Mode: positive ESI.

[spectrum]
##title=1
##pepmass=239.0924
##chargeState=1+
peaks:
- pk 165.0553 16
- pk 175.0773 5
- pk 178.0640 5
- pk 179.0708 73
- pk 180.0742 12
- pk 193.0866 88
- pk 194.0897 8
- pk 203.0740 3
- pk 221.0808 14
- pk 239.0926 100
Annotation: Ion C12H15O5+, likely [M+H]+ of C12H14O5; structure open. (p = 0.78). It comes off at 157 s.
Fragment ions: 239.0926 C12H15O5+ (precursor); 221.0808 C12H13O4+; 193.0866 C11H13O3+; 179.0708 C10H11O3+; 175.0773 C11H11O2+; 165.0553 C9H9O3+
Chance of each structure for C12H14O5 [M+H]+: 22% 3-carboxy-4-methyl-5-propylene-2-furanpropanoic acid, CC=Cc1oc(CCC(=O)O)c(C(=O)O)c1C; 5% 3,4-dimethyl-5-carboxyethyl-2-furanacrylic acid, Cc1c(C=CC(=O)O)oc(CCC(=O)O)c1C; 73% not listed

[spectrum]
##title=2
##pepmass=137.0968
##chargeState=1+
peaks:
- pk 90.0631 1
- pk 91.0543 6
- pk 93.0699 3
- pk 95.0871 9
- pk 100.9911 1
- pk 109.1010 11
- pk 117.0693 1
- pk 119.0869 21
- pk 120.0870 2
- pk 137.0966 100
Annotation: Ion formula C9H13O+; adduct and structure open. (p = 1.00). It comes off at 92 s.
Fragment ions: 137.0966 C9H13O+ (precursor); 119.0869 C9H11+; 109.1010 C8H13+; 95.0871 C7H11+; 93.0699 C7H9+; 91.0543 C7H7+

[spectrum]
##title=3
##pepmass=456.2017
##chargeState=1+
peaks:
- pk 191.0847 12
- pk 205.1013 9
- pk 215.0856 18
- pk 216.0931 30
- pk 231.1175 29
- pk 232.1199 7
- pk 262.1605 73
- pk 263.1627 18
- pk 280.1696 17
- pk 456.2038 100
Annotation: Ion C25H30NO7+, likely [M+H]+ of C25H29NO7; structure open. Likely class: Organooxygen compounds. (p = 0.98). It comes off at 152 s.
Fragment ions: 456.2038 C25H30NO7+ (precursor); 280.1696 C19H22NO+; 262.1605 C19H20N+; 231.1175 C18H15+; 215.0856 C17H11+; 205.1013 C16H13+; 191.0847 C15H11+
Chance of each structure for C25H29NO7 [M+H]+: 61% CNCCC=C1c2ccccc2CC(OC2OC(C(=O)O)C(O)C(O)C2O)c2ccccc21; 14% CN(CCC=C1c2ccccc2CC(O)c2ccccc21)C1OC(C(=O)O)C(O)C(O)C1O; 25% not listed

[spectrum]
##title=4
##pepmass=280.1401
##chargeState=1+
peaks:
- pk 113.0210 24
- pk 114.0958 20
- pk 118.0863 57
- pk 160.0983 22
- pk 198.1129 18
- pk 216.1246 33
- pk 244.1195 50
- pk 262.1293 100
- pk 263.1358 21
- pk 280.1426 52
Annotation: Ion C11H22NO7+, likely [M+H]+ of C11H21NO7; structure open. Likely class: Carboxylic acids and derivatives. (p = 0.94). It comes off at 21 s.
Fragment ions: 280.1426 C11H22NO7+ (precursor); 262.1293 C11H20NO6+; 244.1195 C11H18NO5+; 216.1246 C10H18NO4+; 198.1129 C10H16NO3+; 160.0983 C7H14NO3+; 118.0863 C5H12NO2+
Chance of each structure for C11H21NO7 [M+H]+: 18% CC(C)C(NC(C=O)C(O)C(O)C(O)CO)C(=O)O; 17% CC(C)C(NC1OC(CO)C(O)C(O)C1O)C(=O)O; 4% N-(1-deoxy-fructopyranos-1-yl)-valine betaine, CC(C)C(NCC1(O)OCC(O)C(O)C1O)C(=O)O; 3% N-(1-Deoxy-1-fructosyl)valine, CC(C)C(NCC1(O)OC(CO)C(O)C1O)C(=O)O; 58% not listed

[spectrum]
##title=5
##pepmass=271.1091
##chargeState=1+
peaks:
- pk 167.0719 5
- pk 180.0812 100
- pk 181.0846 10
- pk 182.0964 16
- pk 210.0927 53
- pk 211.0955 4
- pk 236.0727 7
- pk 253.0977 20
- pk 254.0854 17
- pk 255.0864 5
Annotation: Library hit: 10,11-Dihydro-10,11-dihydroxycarbamazepine; C15H14N2O3; [M+H]+; NC(=O)N1c2ccccc2C(O)C(O)c2ccccc21. Compound class: Organoheterocyclic compounds / Benzazepines. It comes off at 159 s.
Fragment ions: 253.0977 C15H13N2O2+; 236.0727 C15H10NO2+; 210.0927 C14H12NO+; 182.0964 C13H12N+; 180.0812 C13H10N+; 167.0719 C9H11O3+

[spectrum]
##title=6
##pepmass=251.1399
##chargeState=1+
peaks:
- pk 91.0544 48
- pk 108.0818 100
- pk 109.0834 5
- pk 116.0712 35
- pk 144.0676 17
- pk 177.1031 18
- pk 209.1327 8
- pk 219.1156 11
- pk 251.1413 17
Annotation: Level 2: Lacosamide | C13H18N2O3 | [M+H]+ | COCC(NC(C)=O)C(=O)NCc1ccccc1. Class: Carboxylic acids and derivatives. It comes off at 143 s.
Fragment ions: 251.1413 C13H19N2O3+ (precursor); 177.1031 C10H13N2O+; 116.0712 C5H10NO2+ (piece *C(COC)NC(C)=O); 108.0818 C7H10N+ (piece *NCc1ccccc1); 91.0544 C7H7+ benzyl/tropylium

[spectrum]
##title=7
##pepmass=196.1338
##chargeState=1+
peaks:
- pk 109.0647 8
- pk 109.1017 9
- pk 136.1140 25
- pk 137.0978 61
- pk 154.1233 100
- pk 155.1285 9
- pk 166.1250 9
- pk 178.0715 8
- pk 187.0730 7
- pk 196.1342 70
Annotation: Ion formula C11H18NO2+; adduct and structure open. (p = 0.98). It comes off at 148 s.
Fragment ions: 196.1342 C11H18NO2+ (precursor); 154.1233 C9H16NO+; 137.0978 C9H13O+; 109.1017 C8H13+; 109.0647 C7H9O+

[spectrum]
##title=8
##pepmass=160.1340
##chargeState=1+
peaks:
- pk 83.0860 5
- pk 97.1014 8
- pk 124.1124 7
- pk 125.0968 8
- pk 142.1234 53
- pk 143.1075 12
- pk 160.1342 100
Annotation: Putatively Pregabalin (C8H17NO2, [M+H]+): CC(C)CC(CN)CC(=O)O. Compound class: Organic acids and derivatives > Carboxylic acids and derivatives. It comes off at 92 s.
Fragment ions: 160.1342 C8H18NO2+ (precursor); 143.1075 C8H15O2+; 142.1234 C8H16NO+; 125.0968 C8H13O+; 124.1124 C8H14N+; 97.1014 C7H13+; 83.0860 C6H11+

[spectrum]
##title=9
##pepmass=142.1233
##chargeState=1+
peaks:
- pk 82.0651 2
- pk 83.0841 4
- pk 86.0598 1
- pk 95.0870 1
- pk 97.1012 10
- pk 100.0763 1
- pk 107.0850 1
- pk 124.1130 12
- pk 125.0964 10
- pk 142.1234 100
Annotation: Ion formula C8H16NO+; adduct and structure open. (p = 1.00). It comes off at 93 s.
Fragment ions: 142.1234 C8H16NO+ (precursor); 125.0964 C8H13O+; 124.1130 C8H14N+; 107.0850 C8H11+; 100.0763 C5H10NO+; 97.1012 C7H13+; 95.0870 C7H11+; 86.0598 C4H8NO+; 82.0651 C5H8N+

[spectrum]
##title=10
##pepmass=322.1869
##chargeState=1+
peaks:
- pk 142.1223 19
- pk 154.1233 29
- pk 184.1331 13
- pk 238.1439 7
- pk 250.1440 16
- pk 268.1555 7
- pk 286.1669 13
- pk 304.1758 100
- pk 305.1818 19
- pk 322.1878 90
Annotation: Ion C14H28NO7+, likely [M+H]+ of C14H27NO7; structure open. (p = 0.99). It comes off at 96 s.
Fragment ions: 322.1878 C14H28NO7+ (precursor); 304.1758 C14H26NO6+; 286.1669 C14H24NO5+; 268.1555 C14H22NO4+; 250.1440 C14H20NO3+; 238.1439 C13H20NO3+; 184.1331 C10H18NO2+; 154.1233 C9H16NO+; 142.1223 C8H16NO+

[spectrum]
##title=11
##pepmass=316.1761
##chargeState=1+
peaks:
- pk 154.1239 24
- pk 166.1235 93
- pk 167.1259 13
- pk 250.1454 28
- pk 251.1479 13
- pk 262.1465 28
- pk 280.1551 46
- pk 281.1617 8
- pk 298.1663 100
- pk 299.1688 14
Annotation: Ion C15H26NO6+, likely [M+H]+ of C15H25NO6; structure open. (p = 0.84). It comes off at 150 s.
Fragment ions: 298.1663 C15H24NO5+; 280.1551 C15H22NO4+; 262.1465 C15H20NO3+; 250.1454 C14H20NO3+; 166.1235 C10H16NO+; 154.1239 C9H16NO+
Chance of each structure for C15H25NO6 [M+H]+: 15% O=C(CN1CC2(CCCCC2)CC1=O)C(O)C(O)C(O)CO (in silico); 85% not listed

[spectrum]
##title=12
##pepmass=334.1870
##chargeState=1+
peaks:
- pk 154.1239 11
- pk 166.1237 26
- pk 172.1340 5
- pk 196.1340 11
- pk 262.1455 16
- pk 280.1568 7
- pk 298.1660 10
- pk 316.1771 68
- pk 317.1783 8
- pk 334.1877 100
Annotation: Ion C15H28NO7+, likely [M+H]+ of C15H27NO7; structure open. (p = 0.92). It comes off at 94 s.
Fragment ions: 334.1877 C15H28NO7+ (precursor); 316.1771 C15H26NO6+; 298.1660 C15H24NO5+; 280.1568 C15H22NO4+; 262.1455 C15H20NO3+; 196.1340 C11H18NO2+; 172.1340 C9H18NO2+; 166.1237 C10H16NO+; 154.1239 C9H16NO+

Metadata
Source: Homo sapiens
Mass spectrometer: maXis 4G
Preparation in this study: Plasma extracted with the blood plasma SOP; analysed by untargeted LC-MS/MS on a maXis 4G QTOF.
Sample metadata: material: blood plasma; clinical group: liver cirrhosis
Dataset: Nobel twin study blood plasma
